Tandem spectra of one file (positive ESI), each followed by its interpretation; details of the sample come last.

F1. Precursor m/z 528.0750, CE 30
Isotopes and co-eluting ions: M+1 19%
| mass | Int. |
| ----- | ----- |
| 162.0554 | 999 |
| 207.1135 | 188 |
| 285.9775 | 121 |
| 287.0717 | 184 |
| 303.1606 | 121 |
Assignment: No confident match or formula. Observed at 86 s.

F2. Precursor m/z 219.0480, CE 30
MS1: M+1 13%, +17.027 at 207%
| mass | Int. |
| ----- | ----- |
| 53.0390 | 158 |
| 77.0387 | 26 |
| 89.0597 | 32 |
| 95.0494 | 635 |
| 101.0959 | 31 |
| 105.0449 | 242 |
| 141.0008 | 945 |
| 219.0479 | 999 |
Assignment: Ion C12H11O2S+, likely [M+H]+ of C12H10O2S; structure open. Observed at 80 s.
Ranked candidates for C12H10O2S [M+H]+: Diphenylsulfone, O=S(=O)(c1ccccc1)c1ccccc1: 45% | other: 55%

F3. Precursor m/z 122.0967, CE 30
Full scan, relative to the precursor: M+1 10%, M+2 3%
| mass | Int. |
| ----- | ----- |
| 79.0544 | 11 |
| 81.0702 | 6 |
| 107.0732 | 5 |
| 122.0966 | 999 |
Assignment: The ion is C8H12N+. Observed at 84 s.

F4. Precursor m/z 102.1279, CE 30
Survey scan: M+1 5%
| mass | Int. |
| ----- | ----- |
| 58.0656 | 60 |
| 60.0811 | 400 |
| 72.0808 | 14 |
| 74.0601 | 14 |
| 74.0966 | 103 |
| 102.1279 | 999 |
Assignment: The ion is C6H16N+. Observed at 83 s.

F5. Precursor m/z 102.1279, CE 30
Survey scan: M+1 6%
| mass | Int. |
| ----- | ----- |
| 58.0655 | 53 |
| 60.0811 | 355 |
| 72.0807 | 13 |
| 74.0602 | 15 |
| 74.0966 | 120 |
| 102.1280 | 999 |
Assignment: The ion is C6H16N+. Observed at 86 s.

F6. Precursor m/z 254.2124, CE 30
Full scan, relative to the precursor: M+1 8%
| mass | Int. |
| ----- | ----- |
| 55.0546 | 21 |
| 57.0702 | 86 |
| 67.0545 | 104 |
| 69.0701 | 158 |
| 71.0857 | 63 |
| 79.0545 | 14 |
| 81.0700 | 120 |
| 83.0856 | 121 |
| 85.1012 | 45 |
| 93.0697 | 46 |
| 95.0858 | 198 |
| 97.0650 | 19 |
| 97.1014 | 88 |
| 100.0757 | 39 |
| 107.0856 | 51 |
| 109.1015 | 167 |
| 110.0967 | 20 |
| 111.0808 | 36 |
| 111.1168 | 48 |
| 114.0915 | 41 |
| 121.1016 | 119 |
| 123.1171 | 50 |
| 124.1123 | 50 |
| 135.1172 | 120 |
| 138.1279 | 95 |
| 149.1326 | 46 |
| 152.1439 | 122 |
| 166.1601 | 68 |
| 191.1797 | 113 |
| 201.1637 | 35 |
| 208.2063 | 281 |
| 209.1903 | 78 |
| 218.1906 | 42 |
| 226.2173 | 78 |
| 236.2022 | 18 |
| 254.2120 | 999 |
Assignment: The ion is C15H28NO2+. Observed at 80 s.

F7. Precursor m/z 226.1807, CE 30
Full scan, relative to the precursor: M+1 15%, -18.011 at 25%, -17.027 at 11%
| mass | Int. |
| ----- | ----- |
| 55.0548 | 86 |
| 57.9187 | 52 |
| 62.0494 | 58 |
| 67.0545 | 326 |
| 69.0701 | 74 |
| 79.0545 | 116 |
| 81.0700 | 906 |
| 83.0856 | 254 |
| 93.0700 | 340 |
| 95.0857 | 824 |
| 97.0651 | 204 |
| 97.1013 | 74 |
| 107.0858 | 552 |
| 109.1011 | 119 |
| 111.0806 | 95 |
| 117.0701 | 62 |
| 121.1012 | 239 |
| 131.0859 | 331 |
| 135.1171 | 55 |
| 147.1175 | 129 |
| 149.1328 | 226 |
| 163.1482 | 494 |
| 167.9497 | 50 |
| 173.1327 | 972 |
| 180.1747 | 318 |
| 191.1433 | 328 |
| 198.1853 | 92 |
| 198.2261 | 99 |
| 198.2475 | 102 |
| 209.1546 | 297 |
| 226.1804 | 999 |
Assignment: The ion is C13H24NO2+. Observed at 83 s.

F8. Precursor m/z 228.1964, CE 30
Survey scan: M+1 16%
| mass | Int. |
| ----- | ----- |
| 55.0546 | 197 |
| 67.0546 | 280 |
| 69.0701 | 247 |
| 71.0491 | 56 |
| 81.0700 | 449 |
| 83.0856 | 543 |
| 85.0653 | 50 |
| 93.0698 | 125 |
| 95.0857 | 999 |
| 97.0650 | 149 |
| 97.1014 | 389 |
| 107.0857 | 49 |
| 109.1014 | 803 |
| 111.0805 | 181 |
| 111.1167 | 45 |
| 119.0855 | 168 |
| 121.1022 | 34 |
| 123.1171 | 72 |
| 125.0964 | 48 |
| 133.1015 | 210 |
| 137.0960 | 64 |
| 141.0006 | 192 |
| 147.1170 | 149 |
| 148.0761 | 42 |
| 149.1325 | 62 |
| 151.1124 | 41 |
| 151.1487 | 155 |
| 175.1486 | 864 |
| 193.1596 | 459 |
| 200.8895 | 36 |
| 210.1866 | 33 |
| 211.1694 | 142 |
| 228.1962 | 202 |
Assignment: The ion is C13H26NO2+. Observed at 82 s.

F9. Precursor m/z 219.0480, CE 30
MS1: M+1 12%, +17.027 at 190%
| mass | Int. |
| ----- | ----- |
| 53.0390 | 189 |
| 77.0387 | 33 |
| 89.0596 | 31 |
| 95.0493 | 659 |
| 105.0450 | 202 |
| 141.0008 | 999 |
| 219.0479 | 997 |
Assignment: Ion C12H11O2S+, likely [M+H]+ of C12H10O2S; structure open. Observed at 87 s.
Ranked candidates for C12H10O2S [M+H]+: Diphenylsulfone, O=S(=O)(c1ccccc1)c1ccccc1: 45% | other: 55%

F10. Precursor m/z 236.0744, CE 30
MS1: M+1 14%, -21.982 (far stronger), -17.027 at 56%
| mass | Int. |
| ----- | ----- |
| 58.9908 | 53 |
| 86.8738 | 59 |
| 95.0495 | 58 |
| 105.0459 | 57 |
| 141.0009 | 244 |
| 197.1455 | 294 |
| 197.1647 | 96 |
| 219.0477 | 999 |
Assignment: Diphenylsulfone, O=S(=O)(c1ccccc1)c1ccccc1; C12H10O2S, [M+NH4]+. No standard was run. Likely class: Benzene and substituted derivatives. Observed at 87 s.
Ranked candidates for C12H10O2S [M+NH4]+: Diphenylsulfone, O=S(=O)(c1ccccc1)c1ccccc1: 92% | other: 8%

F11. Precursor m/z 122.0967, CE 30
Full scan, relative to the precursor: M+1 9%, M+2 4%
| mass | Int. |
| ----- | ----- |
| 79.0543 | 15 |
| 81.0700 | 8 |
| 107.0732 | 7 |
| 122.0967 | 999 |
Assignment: The ion is C8H12N+. Observed at 81 s.

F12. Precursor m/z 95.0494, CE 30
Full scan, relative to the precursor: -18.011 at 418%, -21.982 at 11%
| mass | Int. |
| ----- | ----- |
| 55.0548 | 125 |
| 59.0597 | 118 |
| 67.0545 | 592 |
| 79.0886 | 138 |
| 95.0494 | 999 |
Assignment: The ion is C6H7O+. Observed at 87 s.

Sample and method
Organism: Homo sapiens
MS platform: Thermo Q Exactive Plus Orbitrap
Study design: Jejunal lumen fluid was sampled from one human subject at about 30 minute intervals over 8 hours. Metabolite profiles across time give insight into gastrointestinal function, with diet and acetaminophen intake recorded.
Material: jejunum lumen supernatant
Method: HILIC, positive mode
Time: time point 18
Sample: factor: Time point 18
Study: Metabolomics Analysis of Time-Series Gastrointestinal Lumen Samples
